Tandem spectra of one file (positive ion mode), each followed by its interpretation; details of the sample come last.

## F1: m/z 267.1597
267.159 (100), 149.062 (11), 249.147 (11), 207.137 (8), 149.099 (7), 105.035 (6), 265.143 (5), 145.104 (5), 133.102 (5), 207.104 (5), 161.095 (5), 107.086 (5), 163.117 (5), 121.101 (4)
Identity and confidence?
Main product ions: 249.147 C15H21O3+, 207.137 C13H19O2+, 207.104 C12H15O3+, 149.062 C9H9O2+, 133.102 C10H13+, 105.035 C7H5O+. Composition C15H23O4+; not identified further. Confidence 0.99. Elutes at 4.7 min.

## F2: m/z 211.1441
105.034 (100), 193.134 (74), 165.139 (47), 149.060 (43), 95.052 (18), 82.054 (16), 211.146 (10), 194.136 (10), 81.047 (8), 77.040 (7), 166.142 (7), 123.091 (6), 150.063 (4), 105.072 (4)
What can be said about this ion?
Assigned ions: 193.134 C11H17N2O+, 105.034 C7H5O+. Ion C11H19N2O2+, likely [M+H]+ of C11H18N2O2; structure open. Confidence 0.95. Elutes at 2.3 min.
Possible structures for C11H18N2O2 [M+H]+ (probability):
8-(1H-imidazol-2-yl)octanoic acid, O=C(O)CCCCCCCc1ncc[nH]1, p=14%
8-(1H-imidazol-5-yl)octanoic acid, O=C(O)CCCCCCCc1cnc[nH]1, p=7%
7-(1-methylimidazol-2-yl)heptanoic acid, Cn1ccnc1CCCCCCC(=O)O, p=4%
other, p=75%

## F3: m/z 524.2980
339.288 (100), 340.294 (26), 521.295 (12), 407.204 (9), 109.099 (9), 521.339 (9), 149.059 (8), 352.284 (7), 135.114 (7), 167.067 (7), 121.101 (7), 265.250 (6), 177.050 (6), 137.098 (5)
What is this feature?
Assigned ions: 407.204 C22H32O5P+, 339.288 C21H39O3+, 149.059 C9H9O2+. Composition C24H47NO9P+; not identified further. Confidence 1.00. Elutes at 6.5 min.

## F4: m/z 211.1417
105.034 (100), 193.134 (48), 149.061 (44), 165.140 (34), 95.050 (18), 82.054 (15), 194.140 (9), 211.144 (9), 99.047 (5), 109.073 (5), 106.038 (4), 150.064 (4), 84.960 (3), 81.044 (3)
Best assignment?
Fragments: 193.134 C11H17N2O+, 165.140 C10H17N2+, 105.034 C7H5O+. Ion C11H19N2O2+, likely [M+H]+ of C11H18N2O2; structure open. Confidence 0.95. Elutes at 2.4 min.
Possible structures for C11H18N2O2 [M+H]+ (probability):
8-(1H-imidazol-2-yl)octanoic acid, O=C(O)CCCCCCCc1ncc[nH]1, p=14%
8-(1H-imidazol-5-yl)octanoic acid, O=C(O)CCCCCCCc1cnc[nH]1, p=7%
7-(1-methylimidazol-2-yl)heptanoic acid, Cn1ccnc1CCCCCCC(=O)O, p=4%
other, p=75%

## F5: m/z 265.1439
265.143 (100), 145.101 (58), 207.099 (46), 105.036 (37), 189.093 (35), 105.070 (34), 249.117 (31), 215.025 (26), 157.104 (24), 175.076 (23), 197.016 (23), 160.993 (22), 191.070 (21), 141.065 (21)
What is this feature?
Composition C15H21O4+; not identified further. Confidence 0.92. Elutes at 3.1 min.
Possible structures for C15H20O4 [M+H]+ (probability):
6-hydroxy-4-oxopseudoguai-2(3)-en-12,8-olide, CC1CC2OC(=O)C(C)C2C(O)C2(C)C(=O)C=CC12, p=10%
C=C1C(=O)OC2C1CCC1=CCCC(C)(OC1)C2O, p=3%
other, p=87%

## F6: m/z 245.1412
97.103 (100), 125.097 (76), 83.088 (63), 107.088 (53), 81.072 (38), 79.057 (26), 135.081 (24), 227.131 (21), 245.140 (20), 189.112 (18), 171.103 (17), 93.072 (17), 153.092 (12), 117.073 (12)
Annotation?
Composition C12H21O5+; not identified further. Confidence 0.99. Elutes at 3.4 min.

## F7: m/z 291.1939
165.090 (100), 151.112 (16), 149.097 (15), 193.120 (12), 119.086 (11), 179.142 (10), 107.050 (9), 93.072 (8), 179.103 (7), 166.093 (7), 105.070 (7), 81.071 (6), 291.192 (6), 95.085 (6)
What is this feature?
Fragments: 165.090 C10H13O2+, 151.112 C10H15O+, 149.097 C10H13O+. Composition C18H27O3+; not identified further. Confidence 1.00. Elutes at 6.5 min.

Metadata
Organism: Homo sapiens
MS platform: maXis
Preparation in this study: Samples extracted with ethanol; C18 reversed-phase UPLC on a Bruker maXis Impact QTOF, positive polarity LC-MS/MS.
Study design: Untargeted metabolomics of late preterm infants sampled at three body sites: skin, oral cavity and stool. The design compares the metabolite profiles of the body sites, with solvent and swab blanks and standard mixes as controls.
Clinical group: healthy late preterm infant
Method: C18 RP-UPLC maXis Impact positive mode
Material: oral cavity swab
